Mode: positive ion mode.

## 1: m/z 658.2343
85.029 24 C4H5O2+
87.008 3
97.029 9 C5H5O2+
99.901 2
103.039 3
105.019 15 C3H5O4+
106.102 2
107.050 5 C7H7O+
109.029 6 C6H5O2+
121.065 19 C8H9O+
127.039 34 C6H7O3+
137.060 7 C8H9O2+
145.049 20 C6H9O4+
147.029 4
159.029 7 C6H7O5+
161.060 8 C10H9O2+
189.039 7 C7H9O6+
205.998 2
231.051 13 C9H11O7+
231.102 100 C14H15O3+
251.295 2
255.102 54 C16H15O3+
267.101 3
273.112 39 C16H17O4+
279.101 3
297.112 27 C18H17O4+
321.111 8 C20H17O4+
339.123 18 C20H19O5+
340.327 2
425.127 3
442.771 3
Interpretation: Ion C29H40NO16+, likely [M+NH4]+ of C29H36O16; structure open. Confidence 0.98. RT 4.2 min.

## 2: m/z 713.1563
69.034 3
85.029 8 C4H5O2+
105.019 2
109.029 4 C6H5O2+
127.039 11 C6H7O3+
145.050 4
159.029 4 C6H7O5+
303.050 100 C15H11O7+
333.852 3
333.894 5
465.103 24 C21H21O12+
Interpretation: Ion C30H33O20+, likely [M+H]+ of C30H32O20; structure open. Confidence 0.98. RT 4.2 min.
Ranked candidates for C30H32O20 [M+H]+: O=C(O)CC(=O)OCC1OC(Oc2c(-c3ccc(OC4OC(CO)C(O)C(O)C4O)c(O)c3)oc3cc(O)cc(O)c3c2=O)C(O)C(O)C1O 13%; O=C(O)CC(=O)OCC1OC(OCC2OC(Oc3c(-c4ccc(O)c(O)c4)oc4cc(O)cc(O)c4c3=O)C(O)C(O)C2O)C(O)C(O)C1O (in silico) 11%; O=C(O)CC(=O)OCC1OC(Oc2c(-c3ccc(O)c(OC4OC(CO)C(O)C(O)C4O)c3)oc3cc(O)cc(O)c3c2=O)C(O)C(O)C1O (in silico) 3%; other 73%

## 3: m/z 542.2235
57.034 3
69.034 5 C4H5O+
73.029 12 C3H5O2+
85.029 10 C4H5O2+
87.045 6 C4H7O2+
97.029 16 C5H5O2+
107.050 5 C7H7O+
115.039 29 C5H7O3+
121.065 9 C8H9O+
127.039 7 C6H7O3+
133.050 20 C5H9O4+
137.060 7 C8H9O2+
145.050 9 C6H9O4+
150.076 3
161.061 2
223.063 2
231.102 100 C14H15O3+
241.069 3
255.101 16 C16H15O3+
259.081 2
267.102 3
273.112 9 C16H17O4+
297.112 11 C18H17O4+
309.112 5
327.124 8
339.123 2
Interpretation: Ion C25H36NO12+, likely [M+NH4]+ of C25H32O12; structure open. Class: Stilbenes. Confidence 1.00. RT 4.5 min.

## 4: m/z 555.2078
85.029 24 C4H5O2+
97.029 9 C5H5O2+
103.039 11 C4H7O3+
107.050 21 C7H7O+
121.065 93 C8H9O+
127.039 10 C6H7O3+
137.060 18 C8H9O2+
145.049 9 C6H9O4+
161.060 39 C10H9O2+
172.079 7
187.232 7
203.071 11 C12H11O3+
231.102 27 C14H15O3+
243.101 70 C15H15O3+
255.102 100 C16H15O3+
267.102 22 C17H15O3+
273.112 88 C16H17O4+
297.112 100 C18H17O4+
327.121 11 C19H19O5+
339.123 22
357.133 19 C20H21O6+
393.155 46 C20H25O8+
416.981 9
431.184 10
Interpretation: Ion C26H35O13+, likely [M+H]+ of C26H34O13; structure open. Class: Stilbenes. Confidence 0.99. RT 4.6 min.

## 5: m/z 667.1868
85.029 12 C4H5O2+
107.050 100 C7H7O+
217.050 17 C12H9O4+
241.050 10 C14H9O4+
247.060 11 C13H11O5+
259.060 35 C14H11O5+
277.071 14 C14H13O6+
283.060 16 C16H11O5+
301.071 37 C16H13O6+
311.091 10 C18H15O5+
325.071 16 C18H13O6+
329.102 20 C18H17O6+
341.102 19 C19H17O6+
343.082 25 C18H15O7+
353.102 36 C20H17O6+
365.102 31 C21H17O6+
377.102 18 C22H17O6+
383.113 42 C21H19O7+
389.102 19
395.113 50 C22H19O7+
407.113 81 C23H19O7+
419.112 34
425.123 23 C23H21O8+
431.112 46
443.135 13 C23H23O9+
449.123 52
461.125 28
467.134 14 C25H23O9+
473.123 21 C27H21O8+
485.144 10 C25H25O10+
491.134 26 C27H23O9+
509.145 14 C27H25O10+
517.134 27 C25H25O12+
527.155 14 C27H27O11+
565.135 11 C29H25O12+
583.144 13 C29H27O13+ loss of CH8O4
Interpretation: Ion C30H35O17+, likely [M+H]+ of C30H34O17; structure open. Confidence 0.92. RT 4.7 min.

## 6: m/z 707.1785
63.017 1
112.888 2
113.028 2
229.032 2 C7H10NaO7+
381.099 3 C21H17O7+
411.106 2
441.116 5 C21H22NaO9+
465.114 3 C23H22NaO9+
483.125 9 C23H24NaO10+
495.124 4 C24H24NaO10+
501.138 18
513.136 17 C24H26NaO11+
525.137 9 C25H26NaO11+
531.146 14 C24H28NaO12+
543.147 6 C25H28NaO12+
549.138 3
555.150 11
567.149 4
573.159 7
585.162 3
587.138 9
603.171 4
609.157 9
617.151 2
621.185 2 C29H33O15+ loss of CH3NaO3
621.352 2
627.170 23 C29H32NaO14+ loss of CH4O4
645.179 37 C29H34NaO15+ loss of CH2O3
663.190 21 C29H36NaO16+ loss of CO2
671.159 4
689.168 23 C30H34NaO17+ loss of H2O
707.180 100 precursor
Interpretation: Ion C30H36NaO18+, likely [M+Na]+ of C30H36O18; structure open. Confidence 0.97. RT 4.7 min.

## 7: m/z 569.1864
107.050 100 C7H7O+
217.049 14 C12H9O4+
235.060 11 C12H11O5+
247.061 19 C13H11O5+
259.059 13 C14H11O5+
271.060 13 C15H11O5+
277.070 16 C14H13O6+
289.070 23 C15H13O6+
299.092 8 C17H15O5+
301.070 20 C16H13O6+
311.091 9 C18H15O5+
313.071 11 C17H13O6+
329.103 12 C18H17O6+
331.082 14 C17H15O7+
341.103 20 C19H17O6+
353.103 62
365.103 31
373.092 9 C19H17O8+
377.101 23
383.113 77
395.113 64
399.107 9
401.124 71 C21H21O8+
407.112 43 C23H19O7+
413.123 35
419.112 70 C24H19O7+
431.135 46 C22H23O9+
437.124 34 C24H21O8+
449.124 57 C25H21O8+
455.134 19 C24H23O9+
461.123 24
467.134 48 C25H23O9+
479.134 34 C26H23O9+ loss of H10O5
485.145 10 C25H25O10+ loss of CH8O4
497.143 29 C26H25O10+ loss of H8O4
515.155 18 C26H27O11+ loss of 3 H2O
Interpretation: Ion C26H33O14+, likely [M+H]+ of C26H32O14; structure open. Confidence 0.98. RT 4.7 min.

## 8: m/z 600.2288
69.034 4
82.919 4
85.029 58 C4H5O2+
91.039 3
97.029 13 C5H5O2+
109.029 5 C6H5O2+
111.890 3
127.039 23 C6H7O3+
135.918 3
145.050 55 C6H9O4+
163.060 18 C6H11O5+
163.187 3
196.845 4
200.109 4
215.107 5 C14H15O2+
241.086 92 C15H13O3+
249.760 3
259.097 100 C15H15O4+
283.096 5 C17H15O4+
333.924 5
333.957 5
339.324 3
385.131 4
403.140 10 C21H23O8+
Interpretation: Ion C27H38NO14+, likely [M+NH4]+ of C27H34O14; structure open. Confidence 0.97. RT 4.7 min.

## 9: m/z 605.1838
263.066 3
347.094 53 C12H20NaO10+
374.979 6 C10H8NaO14+
391.985 2
392.990 3
416.993 5
425.122 3 C21H22NaO8+
440.990 2
452.991 3
459.000 2
483.005 3
501.015 3
505.612 2
518.389 2
519.022 8
587.174 77 C27H32NaO13+ loss of H2O
587.266 4
605.184 100 precursor
Interpretation: The ion is C27H34NaO14+. Confidence 0.97. RT 4.7 min.

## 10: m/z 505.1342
51.938 2
53.015 2
149.095 3
153.018 6 C7H5O4+
163.039 23 C9H7O3+
187.039 7 C11H7O3+
205.049 16 C11H9O4+
229.048 5
257.081 100 C15H13O4+
269.081 6 C16H13O4+
271.104 4
281.082 10 C17H13O4+
287.315 4
299.091 35 C17H15O5+
323.091 9 C19H15O5+
333.860 8
333.898 6
339.246 4
347.093 6 C21H15O5+
365.103 15 C21H17O6+
Interpretation: Ion C24H25O12+, likely [M+H]+ of C24H24O12; structure open. Confidence 0.89. RT 4.8 min.

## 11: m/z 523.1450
82.928 4
85.029 5 C4H5O2+
107.050 100 C7H7O+
129.019 6 C5H5O4+
147.029 4
149.060 6 C9H9O2+
151.039 8 C8H7O3+
189.040 5 C7H9O6+
193.049 11 C10H9O4+
211.059 16 C10H11O5+
217.049 7 C12H9O4+
235.060 26 C12H11O5+
259.061 9 C14H11O5+
277.071 18 C14H13O6+
287.090 5 C16H15O5+
299.092 21 C17H15O5+
317.102 28 C17H17O6+
321.999 4
333.881 6
333.914 5
341.102 24 C19H17O6+
365.102 22 C21H17O6+
383.112 23 C21H19O7+
421.262 4
469.115 4 C24H21O10+ loss of 3 H2O
483.578 4
Interpretation: Ion C24H27O13+, likely [M+H]+ of C24H26O13; structure open. Class: Linear 1,3-diarylpropanoids. Confidence 0.99. RT 5.0 min.
Ranked candidates for C24H26O13 [M+H]+: O=C(O)CC(=O)OCC1OC(c2c(O)cc(O)c(C(=O)CCc3ccc(O)cc3)c2O)C(O)C(O)C1O (in silico) 21%; other 79%

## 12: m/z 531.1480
82.919 2
128.880 2
164.797 2
185.042 2
227.053 4 C8H12NaO6+
271.042 14 C9H12NaO8+
283.094 29 C15H16NaO4+
333.928 4
333.968 3
439.877 2
445.146 10 C21H26NaO9+ loss of C3H2O3
487.157 52 C23H28NaO10+ loss of CO2
531.148 100 precursor
Interpretation: Ion C24H28NaO12+, likely [M+Na]+ of C24H28O12; structure open. Confidence 0.99. RT 5.1 min.

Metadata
Sample origin: Glycyrrhiza glabra
MS platform: Orbitrap Fusion
Setting: botanical garden, adult live plants
Material: stem
Project: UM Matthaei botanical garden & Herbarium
